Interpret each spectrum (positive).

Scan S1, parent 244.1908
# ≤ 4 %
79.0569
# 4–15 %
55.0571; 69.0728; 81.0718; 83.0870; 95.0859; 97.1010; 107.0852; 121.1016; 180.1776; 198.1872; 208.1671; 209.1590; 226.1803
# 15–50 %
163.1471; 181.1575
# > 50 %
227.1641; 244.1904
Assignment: The ion is C13H26NO3+. (p = 1.00). Observed at 197 s.
Ranked candidates for C13H25NO3 [M+H]+: 13-amino-13-oxotridecanoic acid, NC(=O)CCCCCCCCCCCC(=O)O (in silico) (0.11) | not listed (0.89)
Peak formulas, by exact mass: m/z 95.0859 C7H11+ (C6H15NO3 lost) | m/z 97.1010 C7H13+ (C6H13NO3 lost) | m/z 107.0852 C8H11+ (C5H15NO3 lost) | m/z 121.1016 C9H13+ (C4H13NO3 lost) | m/z 163.1471 C12H19+ (CH7NO3 lost) | m/z 181.1575 C12H21O+ (CH5NO2 lost) | m/z 226.1803 C13H24NO2+ (H2O lost) | m/z 227.1641 C13H23O3+ (NH3 lost) | m/z 244.1904 C13H26NO3+ precursor

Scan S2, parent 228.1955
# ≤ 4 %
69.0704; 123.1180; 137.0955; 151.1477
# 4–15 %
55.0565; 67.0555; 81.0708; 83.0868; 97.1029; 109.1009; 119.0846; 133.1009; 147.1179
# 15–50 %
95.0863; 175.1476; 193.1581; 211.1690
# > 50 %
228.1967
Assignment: The ion is C13H26NO2+. (p = 1.00). Observed at 200 s.
Peak formulas, by exact mass: m/z 69.0704 C5H9+ (C8H17NO2 lost) | m/z 81.0708 C6H9+ (C7H17NO2 lost) | m/z 95.0863 C7H11+ (C6H15NO2 lost) | m/z 109.1009 C8H13+ (C5H13NO2 lost) | m/z 119.0846 C9H11+ (C4H15NO2 lost) | m/z 133.1009 C10H13+ (C3H13NO2 lost) | m/z 147.1179 C11H15+ (C2H11NO2 lost) | m/z 151.1477 C11H19+ (C2H7NO2 lost) | m/z 175.1476 C13H19+ (2 H2O + NH3 lost) | m/z 193.1581 C13H21O+ (H2O + NH3 lost) | m/z 211.1690 C13H23O2+ (NH3 lost) | m/z 228.1967 C13H26NO2+ precursor

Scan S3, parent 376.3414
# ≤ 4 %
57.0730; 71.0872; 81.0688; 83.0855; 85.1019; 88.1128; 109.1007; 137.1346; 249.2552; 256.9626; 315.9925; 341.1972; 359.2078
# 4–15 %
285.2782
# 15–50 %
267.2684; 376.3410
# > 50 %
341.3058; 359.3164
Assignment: Likely formula C21H42O4 ([M+NH4]+, ion C21H46NO4+). Class: Glycerolipids. (p = 1.00). Observed at 223 s.
Peak formulas, by exact mass: m/z 267.2684 C18H35O+ (C3H11NO3 lost) | m/z 285.2782 C18H37O2+ (C3H9NO2 lost) | m/z 341.3058 C21H41O3+ (H2O + NH3 lost) | m/z 359.3164 C21H43O4+ (NH3 lost) | m/z 376.3410 C21H46NO4+ precursor

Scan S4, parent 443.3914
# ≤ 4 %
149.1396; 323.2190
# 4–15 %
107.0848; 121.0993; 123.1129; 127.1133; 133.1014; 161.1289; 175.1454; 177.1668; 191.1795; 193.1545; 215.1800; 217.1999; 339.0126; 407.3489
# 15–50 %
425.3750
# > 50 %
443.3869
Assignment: The ion is C30H51O2+. (p = 0.96). Observed at 242 s.
Ranked candidates for C30H52O3 [M+H-H2O]+: Panaxadiol, CC1(C)CCCC(C)(C2CCC3(C)C2C(O)CC2C4(C)CCC(O)C(C)(C)C4CCC23C)O1 (0.14) | not listed (0.86)
Peak formulas, by exact mass: m/z 107.0848 C8H11+ | m/z 133.1014 C10H13+ | m/z 191.1795 C14H23+ | m/z 215.1800 C16H23+ | m/z 425.3750 C30H49O+ (H2O lost) | m/z 443.3869 C30H51O2+ precursor

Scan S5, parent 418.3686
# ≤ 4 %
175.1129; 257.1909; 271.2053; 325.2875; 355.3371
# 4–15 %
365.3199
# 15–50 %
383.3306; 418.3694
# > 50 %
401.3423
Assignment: The ion is C27H48NO2+. (p = 1.00). Observed at 251 s.
Peak formulas, by exact mass: m/z 365.3199 C27H41+ (2 H2O + NH3 lost) | m/z 383.3306 C27H43O+ (H2O + NH3 lost) | m/z 401.3423 C27H45O2+ (NH3 lost) | m/z 418.3694 C27H48NO2+ precursor

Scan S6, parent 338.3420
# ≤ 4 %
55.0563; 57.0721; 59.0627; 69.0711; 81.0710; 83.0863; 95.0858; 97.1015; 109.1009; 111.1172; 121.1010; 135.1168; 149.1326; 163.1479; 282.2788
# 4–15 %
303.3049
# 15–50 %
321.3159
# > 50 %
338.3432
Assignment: The ion is C22H44NO+. (p = 1.00). Observed at 272 s.
Peak formulas, by exact mass: m/z 83.0863 C6H11+ | m/z 95.0858 C7H11+ | m/z 97.1015 C7H13+ | m/z 109.1009 C8H13+ | m/z 111.1172 C8H15+ | m/z 121.1010 C9H13+ | m/z 135.1168 C10H15+ | m/z 149.1326 C11H17+ (C11H27NO lost) | m/z 163.1479 C12H19+ (C10H25NO lost) | m/z 282.2788 C18H36NO+ (C4H8 lost) | m/z 303.3049 C22H39+ (H2O + NH3 lost) | m/z 321.3159 C22H41O+ (NH3 lost) | m/z 338.3432 C22H44NO+ precursor

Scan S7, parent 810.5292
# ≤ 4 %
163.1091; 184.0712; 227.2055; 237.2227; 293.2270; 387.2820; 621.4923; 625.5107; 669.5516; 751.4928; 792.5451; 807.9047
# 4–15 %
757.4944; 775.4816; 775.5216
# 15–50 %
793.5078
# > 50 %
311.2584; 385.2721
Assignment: Likely formula C44H73O10P ([M+NH4]+, ion C44H77NO10P+). (p = 0.97). Observed at 273 s.
Peak formulas, by exact mass: m/z 311.2584 C19H35O3+

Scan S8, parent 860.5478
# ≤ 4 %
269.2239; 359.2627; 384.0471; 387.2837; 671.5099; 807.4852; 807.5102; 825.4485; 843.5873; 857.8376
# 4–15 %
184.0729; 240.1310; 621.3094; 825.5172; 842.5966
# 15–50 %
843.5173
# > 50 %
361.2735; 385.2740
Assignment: Best ion formula, uncertain: C48H79NO10P+. Observed at 283 s.
Peak formulas, by exact mass: m/z 184.0729 C5H15NO4P+ | m/z 361.2735 C23H37O3+ | m/z 843.5173 C48H76O10P+ (NH3 lost)

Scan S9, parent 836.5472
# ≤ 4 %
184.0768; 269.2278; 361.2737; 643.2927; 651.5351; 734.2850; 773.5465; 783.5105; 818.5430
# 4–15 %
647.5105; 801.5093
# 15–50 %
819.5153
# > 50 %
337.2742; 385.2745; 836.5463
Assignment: Likely formula C46H75O10P ([M+NH4]+, ion C46H79NO10P+). (p = 0.98). Observed at 285 s.
Peak formulas, by exact mass: m/z 337.2742 C21H37O3+ | m/z 385.2745 C25H37O3+ | m/z 801.5093 C46H74O9P+ (H2O + NH3 lost) | m/z 819.5153 C46H76O10P+ (NH3 lost) | m/z 836.5463 C46H79NO10P+ precursor

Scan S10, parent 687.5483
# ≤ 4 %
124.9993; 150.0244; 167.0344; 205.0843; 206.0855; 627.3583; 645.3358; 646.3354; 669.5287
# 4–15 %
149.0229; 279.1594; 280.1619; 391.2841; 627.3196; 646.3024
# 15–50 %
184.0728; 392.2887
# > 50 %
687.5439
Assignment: SM 33:2;O2, C38H75N2O6P, [M+H]+; sphingomyelin by its class-specific fragments. Observed at 295 s.
Peak formulas, by exact mass: m/z 149.0229 C8H5O3+ | m/z 184.0728 C5H15NO4P+ | m/z 687.5439 C38H76N2O6P+ precursor

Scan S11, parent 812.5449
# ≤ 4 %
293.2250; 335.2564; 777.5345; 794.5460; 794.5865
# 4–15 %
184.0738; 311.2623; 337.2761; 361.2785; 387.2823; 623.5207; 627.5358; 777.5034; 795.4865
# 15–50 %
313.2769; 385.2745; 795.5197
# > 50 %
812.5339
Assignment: The ion is C44H79NO10P+. Class: Glycerophospholipids. (p = 0.99). Observed at 301 s.
Peak formulas, by exact mass: m/z 184.0738 C5H15NO4P+ | m/z 311.2623 C22H33N+• | m/z 313.2769 C22H35N+• | m/z 335.2564 C21H35O3+ | m/z 361.2785 C26H35N+• | m/z 385.2745 C25H37O3+ | m/z 627.5358 C41H71O4+ (C3H8NO6P lost) | m/z 777.5034 C44H74O9P+ (H2O + NH3 lost) | m/z 795.5197 C44H76O10P+ (NH3 lost)

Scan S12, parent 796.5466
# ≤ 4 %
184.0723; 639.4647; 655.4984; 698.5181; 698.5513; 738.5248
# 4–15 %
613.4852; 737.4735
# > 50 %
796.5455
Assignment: Lipid PC 34:2;O (C42H80NO9P, [M+Na]+); chains and positions are not fixed. (p = 0.91). Observed at 306 s.
Peak formulas, by exact mass: m/z 639.4647 C40H63O6+ (C2H17NNaO3P lost) | m/z 737.4735 C39H71NaO9P+ (C3H9N lost) | m/z 796.5455 C42H80NNaO9P+ precursor

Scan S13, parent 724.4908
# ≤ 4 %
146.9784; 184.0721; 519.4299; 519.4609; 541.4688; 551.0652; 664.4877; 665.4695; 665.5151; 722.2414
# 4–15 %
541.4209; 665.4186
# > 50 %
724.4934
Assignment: Likely formula C38H72NO8P ([M+Na]+, ion C38H72NNaO8P+). Class: Glycerophospholipids. (p = 0.96). Observed at 310 s.
Peak formulas, by exact mass: m/z 665.4186 C35H63NaO8P+ (C3H9N lost) | m/z 724.4934 C38H72NNaO8P+ precursor

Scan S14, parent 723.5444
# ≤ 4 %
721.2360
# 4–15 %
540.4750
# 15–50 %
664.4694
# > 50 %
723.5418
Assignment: Likely formula C39H77N2O6P ([M+Na]+, ion C39H77N2NaO6P+). Class: Sphingolipids. (p = 0.97). Observed at 316 s.
Peak formulas, by exact mass: m/z 664.4694 C36H68NNaO6P+ (C3H9N lost) | m/z 723.5418 C39H77N2NaO6P+ precursor

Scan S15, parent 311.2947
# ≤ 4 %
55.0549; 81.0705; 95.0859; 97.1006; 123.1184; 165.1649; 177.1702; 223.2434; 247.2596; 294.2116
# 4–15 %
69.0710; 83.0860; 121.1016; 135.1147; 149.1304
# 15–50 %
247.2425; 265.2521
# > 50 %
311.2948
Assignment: Likely formula C20H38O2 ([M+H]+, ion C20H39O2+). Class: Fatty Acyls. (p = 0.93). Observed at 318 s.
Peak formulas, by exact mass: m/z 55.0549 C4H7+ | m/z 69.0710 C5H9+ | m/z 81.0705 C6H9+ | m/z 83.0860 C6H11+ | m/z 95.0859 C7H11+ | m/z 97.1006 C7H13+ | m/z 121.1016 C9H13+ (C11H26O2 lost) | m/z 165.1649 C12H21+ (C8H18O2 lost) | m/z 223.2434 C16H31+ (C4H8O2 lost) | m/z 247.2425 C18H31+ (C2H8O2 lost) | m/z 265.2521 C18H33O+ (C2H6O lost) | m/z 311.2948 C20H39O2+ precursor

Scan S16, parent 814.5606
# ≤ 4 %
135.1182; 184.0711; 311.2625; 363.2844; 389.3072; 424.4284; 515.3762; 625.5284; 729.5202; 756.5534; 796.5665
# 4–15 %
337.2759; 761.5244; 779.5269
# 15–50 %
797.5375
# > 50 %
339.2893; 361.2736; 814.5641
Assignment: Likely formula C44H77O10P ([M+NH4]+, ion C44H81NO10P+). Class: Glycerophospholipids. (p = 0.99). Observed at 319 s.
Peak formulas, by exact mass: m/z 339.2893 C21H39O3+ | m/z 361.2736 C23H37O3+ | m/z 779.5269 C44H76O9P+ (H2O + NH3 lost) | m/z 797.5375 C44H78O10P+ (NH3 lost) | m/z 814.5641 C44H81NO10P+ precursor

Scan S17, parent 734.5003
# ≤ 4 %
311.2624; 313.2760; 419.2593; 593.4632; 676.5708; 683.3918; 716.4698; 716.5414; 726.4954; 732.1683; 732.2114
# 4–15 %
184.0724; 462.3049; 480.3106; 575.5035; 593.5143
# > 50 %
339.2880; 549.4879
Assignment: Level 3: PS 32:1 | C38H72NO10P | [M+H]+. Observed at 320 s.
Peak formulas, by exact mass: m/z 339.2880 C21H39O3+ | m/z 480.3106 C23H47NO7P+ | m/z 549.4879 C35H65O4+ (C3H8NO6P lost) | m/z 575.5035 C37H67O4+ (CH6NO6P lost) | m/z 593.5143 C37H69O5+ (CH4NO5P lost)

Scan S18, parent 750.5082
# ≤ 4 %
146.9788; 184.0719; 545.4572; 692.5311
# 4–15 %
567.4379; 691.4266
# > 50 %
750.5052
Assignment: Likely formula C40H74NO8P ([M+Na]+, ion C40H74NNaO8P+). (p = 0.98). Observed at 321 s.
Peak formulas, by exact mass: m/z 691.4266 C37H65NaO8P+ (C3H9N lost) | m/z 750.5052 C40H74NNaO8P+ precursor

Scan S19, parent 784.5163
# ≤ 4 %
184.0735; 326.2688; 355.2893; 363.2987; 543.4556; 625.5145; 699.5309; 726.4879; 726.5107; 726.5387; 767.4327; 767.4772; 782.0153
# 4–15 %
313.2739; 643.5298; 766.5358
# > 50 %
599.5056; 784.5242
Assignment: Level 3: PS 36:4 | C42H74NO10P | [M+H]+. Observed at 324 s.
Peak formulas, by exact mass: m/z 313.2739 C19H37O3+ | m/z 599.5056 C39H67O4+ (C3H8NO6P lost) | m/z 643.5298 C41H71O5+ (CH4NO5P lost)

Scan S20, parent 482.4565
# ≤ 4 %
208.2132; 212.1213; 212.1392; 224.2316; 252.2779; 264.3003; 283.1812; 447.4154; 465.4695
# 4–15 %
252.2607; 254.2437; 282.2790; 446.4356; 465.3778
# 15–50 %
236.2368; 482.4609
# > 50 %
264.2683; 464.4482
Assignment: Level 3: Cer 30:1;O2 | C30H59NO3 | [M+H]+. Observed at 330 s.
Peak formulas, by exact mass: m/z 236.2368 C16H30N+ | m/z 264.2683 C18H34N+ | m/z 282.2790 C18H36NO+ | m/z 446.4356 C30H56NO+ (2 H2O lost) | m/z 464.4482 C30H58NO2+ (H2O lost) | m/z 482.4609 C30H60NO3+ precursor

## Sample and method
Method: positive mode QTOF
Run type: pooled QC
Title: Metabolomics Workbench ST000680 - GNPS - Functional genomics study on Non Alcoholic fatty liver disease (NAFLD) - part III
